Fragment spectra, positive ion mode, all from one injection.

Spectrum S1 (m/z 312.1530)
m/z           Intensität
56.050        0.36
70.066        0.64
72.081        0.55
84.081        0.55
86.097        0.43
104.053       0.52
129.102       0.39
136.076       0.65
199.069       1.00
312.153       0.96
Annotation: C12H23N3NaO5+; most likely C12H23N3O5 as [M+Na]+. No structure assigned. Likely class: Carboxylic acids and derivatives. Another ion of the same compound would help confirm this. Elutes at 39 s.
Peak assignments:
  312.153: C12H23N3NaO5+ (precursor)
  199.069: C6H12N2NaO4+
  136.076: C8H10NO+
  129.102: C6H13N2O+
  86.097: C5H12N+
  84.081: C5H10N+
  72.081: C4H10N+
  70.066: C4H8N+
  56.050: C3H6N+

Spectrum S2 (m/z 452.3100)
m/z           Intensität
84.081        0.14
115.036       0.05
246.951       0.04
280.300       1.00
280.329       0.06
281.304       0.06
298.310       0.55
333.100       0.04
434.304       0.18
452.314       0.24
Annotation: Not annotated. Elutes at 395 s.

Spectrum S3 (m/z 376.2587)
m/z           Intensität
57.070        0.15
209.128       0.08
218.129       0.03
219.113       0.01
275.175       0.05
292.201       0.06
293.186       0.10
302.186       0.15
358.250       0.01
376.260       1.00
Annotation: Composition C21H34N3O3+; not identified further. Likely class: Benzene and substituted derivatives. Elutes at 313 s.
Peak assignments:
  376.260: C21H34N3O3+ (precursor)
  358.250: C21H32N3O2+ (H2O lost)
  302.186: C17H24N3O2+ (C4H10O lost)
  293.186: C16H25N2O3+ (C5H9N lost)
  292.201: C16H26N3O2+ (C5H8O lost)
  275.175: C16H23N2O2+
  219.113: C12H15N2O2+
  218.129: C12H16N3O+
  209.128: C11H17N2O2+
  57.070: C4H9+

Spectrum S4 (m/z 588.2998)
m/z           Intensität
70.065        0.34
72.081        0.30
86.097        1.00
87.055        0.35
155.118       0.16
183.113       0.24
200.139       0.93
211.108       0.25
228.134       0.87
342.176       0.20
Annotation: C24H42N7O10+; most likely C24H41N7O10 as [M+H]+. No structure assigned. Elutes at 145 s.
Peak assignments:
  228.134: C10H18N3O3+
  211.108: C10H15N2O3+
  200.139: C9H18N3O2+
  183.113: C9H15N2O2+
  155.118: C8H15N2O+
  87.055: C3H7N2O+
  86.097: C5H12N+
  72.081: C4H10N+
  70.065: C4H8N+

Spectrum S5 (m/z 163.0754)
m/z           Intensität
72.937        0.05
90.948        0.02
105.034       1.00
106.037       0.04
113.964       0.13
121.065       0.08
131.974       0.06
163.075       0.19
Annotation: Composition C10H11O2+; not identified further. Elutes at 386 s.
Peak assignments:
  163.075: C10H11O2+ (precursor)
  121.065: C8H9O+ (C2H2O lost)
  105.034: C7H5O+ (C3H6O lost)
Structure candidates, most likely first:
  Benzoylacetone, CC(=O)CC(=O)c1ccccc1 as [M+H]+, p=0.30
  Allyl benzoate, C=CCOC(=O)c1ccccc1 as [M+H]+, p=0.06
  2-hydroxypropyl benzoate, CC(O)COC(=O)c1ccccc1 as [M+H-H2O]+, p=0.05
  3-hydroxypropyl benzoate, O=C(OCCCO)c1ccccc1 as [M+H-H2O]+, p=0.03
  not listed, p=0.56

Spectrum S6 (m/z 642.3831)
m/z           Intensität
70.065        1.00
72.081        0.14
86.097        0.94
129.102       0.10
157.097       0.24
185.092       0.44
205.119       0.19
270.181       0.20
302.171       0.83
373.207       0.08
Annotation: C29H52N7O9+; most likely C29H51N7O9 as [M+H]+. No structure assigned. Likely class: Polypeptides. Elutes at 171 s.
Peak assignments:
  302.171: C13H24N3O5+
  270.181: C13H24N3O3+
  205.119: C8H17N2O4+
  185.092: C8H13N2O3+
  157.097: C7H13N2O2+
  129.102: C6H13N2O+
  86.097: C5H12N+
  72.081: C4H10N+
  70.065: C4H8N+
Structure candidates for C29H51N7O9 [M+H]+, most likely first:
  CC(C)CC(N)C(=O)NCC(=O)NC(C(=O)NC(C)C(=O)N1CCCC1C(=O)NC(CO)C(=O)NC(C(=O)O)C(C)C)C(C)C (in silico), p=0.15
  not listed, p=0.85

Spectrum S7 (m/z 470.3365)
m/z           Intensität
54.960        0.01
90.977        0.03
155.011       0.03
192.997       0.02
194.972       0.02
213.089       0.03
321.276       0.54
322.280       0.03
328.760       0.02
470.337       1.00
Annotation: No confident match or formula. Elutes at 444 s.

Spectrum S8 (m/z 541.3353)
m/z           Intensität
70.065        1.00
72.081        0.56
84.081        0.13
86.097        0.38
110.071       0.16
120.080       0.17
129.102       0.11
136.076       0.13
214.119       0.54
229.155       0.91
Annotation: C25H45N6O7+; most likely C25H44N6O7 as [M+H]+. No structure assigned. Elutes at 174 s.
Peak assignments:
  229.155: C11H21N2O3+
  214.119: C9H16N3O3+
  136.076: C8H10NO+
  129.102: C6H13N2O+
  120.080: C8H10N+
  110.071: C5H8N3+
  86.097: C5H12N+
  84.081: C5H10N+
  72.081: C4H10N+
  70.065: C4H8N+

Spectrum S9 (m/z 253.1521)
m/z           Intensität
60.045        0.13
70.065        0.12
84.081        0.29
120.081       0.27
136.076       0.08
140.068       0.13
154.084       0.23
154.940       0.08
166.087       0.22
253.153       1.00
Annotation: C11H22N2NaO3+; most likely C11H22N2O3 as [M+Na]+. No structure assigned. Likely class: Carboxylic acids and derivatives. Elutes at 51 s.
Peak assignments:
  253.153: C11H22N2NaO3+ (precursor)
  166.087: C9H12NO2+ (C2H10NNaO lost)
  154.084: C6H13NNaO2+ (C5H9NO lost)
  140.068: C5H11NNaO2+
  136.076: C8H10NO+
  120.081: C8H10N+
  84.081: C5H10N+
  70.065: C4H8N+
  60.045: C2H6NO+

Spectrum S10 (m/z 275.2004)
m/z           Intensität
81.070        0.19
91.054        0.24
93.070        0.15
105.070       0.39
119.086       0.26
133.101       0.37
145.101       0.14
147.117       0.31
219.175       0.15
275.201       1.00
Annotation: [M+H-H2O]+ of FA 18:4;O, C18H28O3; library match, given at the level the spectrum supports. Only the carbons, unsaturation and extra oxygens of the chain are known. Elutes at 421 s.
Peak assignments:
  275.201: C18H27O2+ (precursor)
  219.175: C15H23O+ (C3H4O lost)
  147.117: C11H15+
  145.101: C11H13+
  133.101: C10H13+
  119.086: C9H11+
  105.070: C8H9+
  93.070: C7H9+
  91.054: C7H7+
  81.070: C6H9+

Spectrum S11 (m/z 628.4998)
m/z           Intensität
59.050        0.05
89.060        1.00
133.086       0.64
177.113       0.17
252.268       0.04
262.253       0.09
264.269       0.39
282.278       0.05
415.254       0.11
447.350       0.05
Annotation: Composition C32H70NO10+; not identified further. Likely class: Organooxygen compounds. Elutes at 453 s.
Peak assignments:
  415.254: C18H39O10+
  282.278: C18H36NO+
  264.269: C18H34N+
  262.253: C18H32N+
  177.113: C8H17O4+
  133.086: C6H13O3+
  89.060: C4H9O2+
  59.050: C3H7O+

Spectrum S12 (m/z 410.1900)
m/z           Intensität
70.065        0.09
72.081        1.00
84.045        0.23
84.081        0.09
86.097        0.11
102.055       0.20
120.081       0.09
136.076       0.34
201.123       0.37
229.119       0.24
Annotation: C19H28N3O7+; most likely C19H27N3O7 as [M+H]+. No structure assigned. Likely class: Polypeptides. Elutes at 58 s.
Peak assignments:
  229.119: C10H17N2O4+
  201.123: C9H17N2O3+
  136.076: C8H10NO+
  120.081: C8H10N+
  102.055: C4H8NO2+
  86.097: C5H12N+
  84.081: C5H10N+
  84.045: C4H6NO+
  72.081: C4H10N+
  70.065: C4H8N+
Structure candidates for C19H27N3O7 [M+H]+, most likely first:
  Val-Glu-Tyr, CC(C)C(N)C(=O)NC(CCC(=O)O)C(=O)NC(Cc1ccc(O)cc1)C(=O)O, p=0.48
  Glu-Val-Tyr, CC(C)C(NC(=O)C(N)CCC(=O)O)C(=O)NC(Cc1ccc(O)cc1)C(=O)O, p=0.08
  not listed, p=0.44

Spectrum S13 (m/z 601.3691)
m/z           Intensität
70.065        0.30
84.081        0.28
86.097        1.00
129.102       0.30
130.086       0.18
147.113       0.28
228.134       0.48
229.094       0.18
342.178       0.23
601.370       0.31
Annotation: C26H49N8O8+; most likely C26H48N8O8 as [M+H]+. No structure assigned. Likely class: Polypeptides. Elutes at 26 s.
Peak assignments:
  601.370: C26H49N8O8+ (precursor)
  342.178: C14H24N5O5+
  228.134: C10H18N3O3+
  147.113: C6H15N2O2+
  130.086: C6H12NO2+
  129.102: C6H13N2O+
  86.097: C5H12N+
  84.081: C5H10N+
  70.065: C4H8N+

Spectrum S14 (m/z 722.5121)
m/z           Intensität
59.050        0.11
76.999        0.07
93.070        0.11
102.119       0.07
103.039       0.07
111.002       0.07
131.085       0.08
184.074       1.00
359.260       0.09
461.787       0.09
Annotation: Ion formula probably C41H73NO7P+. Likely class: Glycerophospholipids. Elutes at 483 s.
Peak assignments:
  359.260: C23H35O3+
  184.074: C5H15NO4P+
  131.085: C10H11+
  103.039: C4H7O3+
  93.070: C7H9+
  59.050: C3H7O+

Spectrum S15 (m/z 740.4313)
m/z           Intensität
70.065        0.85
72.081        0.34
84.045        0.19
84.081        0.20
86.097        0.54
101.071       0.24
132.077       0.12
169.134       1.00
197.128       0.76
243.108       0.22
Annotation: Composition C33H58N9O10+; not identified further. Likely class: Polypeptides. Elutes at 151 s.
Peak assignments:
  197.128: C10H17N2O2+
  169.134: C9H17N2O+
  132.077: C4H10N3O2+
  101.071: C4H9N2O+
  86.097: C5H12N+
  84.081: C5H10N+
  84.045: C4H6NO+
  72.081: C4H10N+
  70.065: C4H8N+

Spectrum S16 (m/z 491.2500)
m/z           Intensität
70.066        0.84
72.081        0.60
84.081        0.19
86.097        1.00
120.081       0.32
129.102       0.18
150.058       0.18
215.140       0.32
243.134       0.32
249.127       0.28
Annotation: Composition C21H39N4O7S+; not identified further. Elutes at 160 s.
Peak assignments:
  243.134: C11H19N2O4+
  215.140: C10H19N2O3+
  150.058: C5H12NO2S+
  129.102: C6H13N2O+
  120.081: C8H10N+
  86.097: C5H12N+
  84.081: C5H10N+
  72.081: C4H10N+
  70.066: C4H8N+

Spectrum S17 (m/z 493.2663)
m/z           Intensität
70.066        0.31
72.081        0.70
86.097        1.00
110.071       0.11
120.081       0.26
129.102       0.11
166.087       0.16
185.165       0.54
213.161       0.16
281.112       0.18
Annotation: C24H37N4O7+; most likely C24H36N4O7 as [M+H]+. No structure assigned. Likely class: Polypeptides. Elutes at 186 s.
Peak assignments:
  281.112: C13H17N2O5+
  213.161: C11H21N2O2+
  185.165: C10H21N2O+
  166.087: C9H12NO2+
  129.102: C6H13N2O+
  120.081: C8H10N+
  110.071: C5H8N3+
  86.097: C5H12N+
  72.081: C4H10N+
  70.066: C4H8N+
Structure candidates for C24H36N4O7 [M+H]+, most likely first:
  CC(C)CC(NC(=O)C(N)C(C)C)C(=O)NC(CC(=O)O)C(=O)NC(Cc1ccccc1)C(=O)O (in silico), p=0.15
  not listed, p=0.85

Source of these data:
Organism: Mus musculus
Mass spectrometer: Q Exactive
Extract: methanol-water (1:1)
Material: stomach
Method: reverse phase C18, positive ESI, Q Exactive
Study: ABX 3D Mouse Plates 1-16
